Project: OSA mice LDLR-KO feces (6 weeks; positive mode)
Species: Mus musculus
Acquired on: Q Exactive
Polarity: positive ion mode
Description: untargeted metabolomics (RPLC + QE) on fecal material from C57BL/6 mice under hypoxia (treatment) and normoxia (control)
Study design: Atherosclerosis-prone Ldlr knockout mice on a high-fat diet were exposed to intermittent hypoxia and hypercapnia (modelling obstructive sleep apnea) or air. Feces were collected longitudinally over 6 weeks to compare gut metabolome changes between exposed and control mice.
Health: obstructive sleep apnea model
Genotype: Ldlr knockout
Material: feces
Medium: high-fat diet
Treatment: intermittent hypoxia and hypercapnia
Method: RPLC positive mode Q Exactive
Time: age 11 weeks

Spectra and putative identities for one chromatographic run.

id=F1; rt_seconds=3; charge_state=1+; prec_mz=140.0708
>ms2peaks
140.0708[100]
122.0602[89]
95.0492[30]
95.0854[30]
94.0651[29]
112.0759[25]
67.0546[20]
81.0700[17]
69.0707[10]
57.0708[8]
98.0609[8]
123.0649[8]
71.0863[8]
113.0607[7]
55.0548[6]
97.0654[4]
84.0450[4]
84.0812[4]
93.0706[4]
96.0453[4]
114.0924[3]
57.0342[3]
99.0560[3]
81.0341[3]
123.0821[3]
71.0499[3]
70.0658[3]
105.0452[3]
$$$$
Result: The ion is C7H10NO2+.
Peak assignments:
  m/z 140.0708 C7H10NO2+ (precursor)
  m/z 122.0602 C7H8NO+ (loss of H2O)
  m/z 113.0607 C6H9O2+ (loss of HCN)
  m/z 112.0759 C6H10NO+ (loss of CO)
  m/z 98.0609 C5H8NO+ (loss of C2H2O)
  m/z 97.0654 C6H9O+ (loss of HNCO)
  m/z 95.0492 C6H7O+ (loss of CH3NO)
  m/z 94.0651 C6H8N+ (loss of CH2O2)
  m/z 84.0812 C5H10N+ (loss of C2O2)
  m/z 84.0450 C4H6NO+ (loss of C3H4O)
  m/z 81.0700 C6H9+ (loss of CHNO2)
  m/z 69.0707 C5H9+ (loss of C2HNO2)
  m/z 67.0546 C5H7+ (loss of C2H3NO2)
  m/z 57.0708 C4H9+ (loss of C3HNO2)
  m/z 55.0548 C4H7+ (loss of C3H3NO2)

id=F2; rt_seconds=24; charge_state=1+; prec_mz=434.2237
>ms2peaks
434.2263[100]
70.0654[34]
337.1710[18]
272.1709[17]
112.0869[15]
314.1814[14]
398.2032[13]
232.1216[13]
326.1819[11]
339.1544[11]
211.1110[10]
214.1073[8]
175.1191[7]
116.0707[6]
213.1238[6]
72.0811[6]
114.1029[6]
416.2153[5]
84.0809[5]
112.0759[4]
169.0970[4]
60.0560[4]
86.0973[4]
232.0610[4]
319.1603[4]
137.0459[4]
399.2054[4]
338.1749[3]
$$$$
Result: C17H32N5O8+; most likely C17H31N5O8 as [M+H]+. No structure assigned. Class: Carboxylic acids and derivatives.
Peak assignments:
  m/z 434.2263 C17H32N5O8+ (precursor)
  m/z 416.2153 C17H30N5O7+ (loss of H2O)
  m/z 398.2032 C17H28N5O6+ (loss of 2 H2O)
  m/z 339.1544 C16H23N2O6+ (loss of CH9N3O2)
  m/z 337.1710 C12H25N4O7+ (loss of C5H7NO)
  m/z 319.1603 C12H23N4O6+ (loss of C5H9NO2)
  m/z 272.1709 C11H22N5O3+ (loss of C6H10O5)
  m/z 232.1216 C13H16N2O2+•
  m/z 214.1073 C10H16NO4+
  m/z 213.1238 C10H17N2O3+
  m/z 175.1191 C6H15N4O2+
  m/z 169.0970 C8H13N2O2+
  m/z 137.0459 C5H5N4O+
  m/z 116.0707 C5H10NO2+
  m/z 114.1029 C5H12N3+
  m/z 112.0869 C5H10N3+
  m/z 112.0759 C6H10NO+
  m/z 86.0973 C5H12N+
  m/z 84.0809 C5H10N+
  m/z 72.0811 C4H10N+
  m/z 70.0654 C4H8N+

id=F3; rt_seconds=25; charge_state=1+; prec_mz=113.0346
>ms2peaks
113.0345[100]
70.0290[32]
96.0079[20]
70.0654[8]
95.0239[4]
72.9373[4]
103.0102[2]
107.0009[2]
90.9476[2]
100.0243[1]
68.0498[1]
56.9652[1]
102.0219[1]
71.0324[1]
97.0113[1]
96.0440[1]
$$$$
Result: Level 2: Uracil | C4H4N2O2 | [M+H]+ | c1c[nH]c(=O)[nH]c1=O. (Organoheterocyclic compounds > Diazines).
Peak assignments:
  m/z 113.0345 C4H5N2O2+ (precursor)
  m/z 96.0079 C4H2NO2+ (loss of NH3)
  m/z 95.0239 C4H3N2O+ (loss of H2O)
  m/z 70.0290 C3H4NO+ (loss of HNCO)

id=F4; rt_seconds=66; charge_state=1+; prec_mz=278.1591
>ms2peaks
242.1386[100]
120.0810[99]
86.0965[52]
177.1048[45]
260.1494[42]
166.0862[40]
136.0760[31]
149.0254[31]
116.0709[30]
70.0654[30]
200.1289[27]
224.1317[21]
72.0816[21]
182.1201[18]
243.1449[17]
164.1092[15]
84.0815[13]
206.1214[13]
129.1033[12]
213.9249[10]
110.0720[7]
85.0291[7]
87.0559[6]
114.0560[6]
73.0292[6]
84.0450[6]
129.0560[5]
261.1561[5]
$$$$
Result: No confident match or formula.

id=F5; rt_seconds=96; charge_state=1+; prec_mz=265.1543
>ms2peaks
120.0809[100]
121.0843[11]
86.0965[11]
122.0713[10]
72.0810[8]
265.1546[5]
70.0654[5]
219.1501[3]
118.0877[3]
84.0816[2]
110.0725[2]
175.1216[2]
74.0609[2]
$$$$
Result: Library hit: Phenylalanylvaline; C14H20N2O3; [M+H]+; CC(C)C(NC(=O)C(N)Cc1ccccc1)C(=O)O. (Organic acids and derivatives > Carboxylic acids and derivatives).
Peak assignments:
  m/z 265.1546 C14H21N2O3+ (precursor)
  m/z 219.1501 C13H19N2O+ (loss of CH2O2)
  m/z 120.0809 C8H10N+ phenylalanine immonium
  m/z 86.0965 C5H12N+ (loss of C9H9NO3)
  m/z 84.0816 C5H10N+ (loss of C9H11NO3)
  m/z 74.0609 C3H8NO+ (loss of C11H13NO2)
  m/z 72.0810 C4H10N+ valine immonium
  m/z 70.0654 C4H8N+ (loss of C10H13NO3)

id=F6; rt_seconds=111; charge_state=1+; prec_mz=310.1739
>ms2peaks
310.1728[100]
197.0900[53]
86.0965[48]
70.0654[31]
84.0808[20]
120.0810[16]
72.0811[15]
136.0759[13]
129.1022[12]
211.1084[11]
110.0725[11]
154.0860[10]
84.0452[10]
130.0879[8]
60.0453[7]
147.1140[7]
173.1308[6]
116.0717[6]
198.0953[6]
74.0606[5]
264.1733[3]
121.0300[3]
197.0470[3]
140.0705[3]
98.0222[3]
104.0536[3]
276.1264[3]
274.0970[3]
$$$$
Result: C13H25N3NaO4+; most likely C13H25N3O4 as [M+Na]+. No structure assigned.
Peak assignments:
  m/z 310.1728 C13H25N3NaO4+ (precursor)
  m/z 211.1084 C10H15N2O3+ (loss of C3H10NNaO)
  m/z 197.0900 C7H14N2NaO3+ (loss of C6H11NO)
  m/z 154.0860 C8H12NO2+ (loss of C5H13N2NaO2)
  m/z 140.0705 C7H10NO2+ (loss of C6H15N2NaO2)
  m/z 136.0759 C8H10NO+ (loss of C5H15N2NaO3)
  m/z 129.1022 C6H13N2O+ (loss of C7H12NNaO3)
  m/z 120.0810 C8H10N+ (loss of C5H15N2NaO4)
  m/z 116.0717 C5H10NO2+ (loss of C8H15N2NaO2)
  m/z 98.0222 C2H5NNaO2+
  m/z 86.0965 C5H12N+
  m/z 84.0808 C5H10N+
  m/z 84.0452 C4H6NO+
  m/z 74.0606 C3H8NO+
  m/z 72.0811 C4H10N+
  m/z 70.0654 C4H8N+
  m/z 60.0453 C2H6NO+

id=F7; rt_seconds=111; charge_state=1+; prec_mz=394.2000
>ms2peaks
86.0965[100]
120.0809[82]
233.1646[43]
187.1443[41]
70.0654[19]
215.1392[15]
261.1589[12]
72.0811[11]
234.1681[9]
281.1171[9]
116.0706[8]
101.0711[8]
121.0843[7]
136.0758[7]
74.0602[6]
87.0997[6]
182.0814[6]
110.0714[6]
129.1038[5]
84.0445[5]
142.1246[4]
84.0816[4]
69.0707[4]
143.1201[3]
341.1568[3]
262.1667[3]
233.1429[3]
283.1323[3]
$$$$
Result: C19H28N3O6+; most likely C19H27N3O6 as [M+H]+. No structure assigned.
Peak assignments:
  m/z 281.1171 C18H17O3+ (loss of CH11N3O3)
  m/z 261.1589 C15H21N2O2+ (loss of C4H7NO4)
  m/z 233.1646 C14H21N2O+ (loss of C5H7NO5)
  m/z 215.1392 C10H19N2O3+ (loss of C9H9NO3)
  m/z 187.1443 C9H19N2O2+
  m/z 182.0814 C9H12NO3+
  m/z 136.0758 C8H10NO+
  m/z 120.0809 C8H10N+
  m/z 116.0706 C5H10NO2+
  m/z 110.0714 C5H8N3+
  m/z 101.0711 C4H9N2O+
  m/z 86.0965 C5H12N+
  m/z 84.0445 C4H6NO+
  m/z 74.0602 C3H8NO+
  m/z 72.0811 C4H10N+
  m/z 70.0654 C4H8N+
Ranked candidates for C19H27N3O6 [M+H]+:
  Ile-Phe-Asp, CCC(C)C(N)C(=O)NC(Cc1ccccc1)C(=O)NC(CC(=O)O)C(=O)O (0.51)
  Leu-Phe-Asp, CC(C)CC(N)C(=O)NC(Cc1ccccc1)C(=O)NC(CC(=O)O)C(=O)O (0.09)
  other (0.40)

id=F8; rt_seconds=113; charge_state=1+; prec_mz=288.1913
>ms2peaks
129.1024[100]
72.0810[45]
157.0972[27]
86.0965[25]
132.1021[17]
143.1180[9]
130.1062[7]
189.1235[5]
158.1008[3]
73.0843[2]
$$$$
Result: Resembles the [M+H]+ spectrum of ValylIsoleucine (CCC(C)C(NC(=O)C(N)C(C)C)C(=O)O, m/z 231.1703); the precursor differs by +C2H3NO. Likely C13H25N3O4, observed as [M+H]+. The scaffold is a hypothesis.
Peak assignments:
  m/z 189.1235 C8H17N2O3+ (loss of C5H9NO)
  m/z 143.1180 C7H15N2O+ (loss of C6H11NO3)
  m/z 132.1021 C6H14NO2+ (loss of C7H12N2O2)
  m/z 129.1024 C6H13N2O+ (loss of C7H13NO3)
  m/z 86.0965 C5H12N+
  m/z 72.0810 C4H10N+
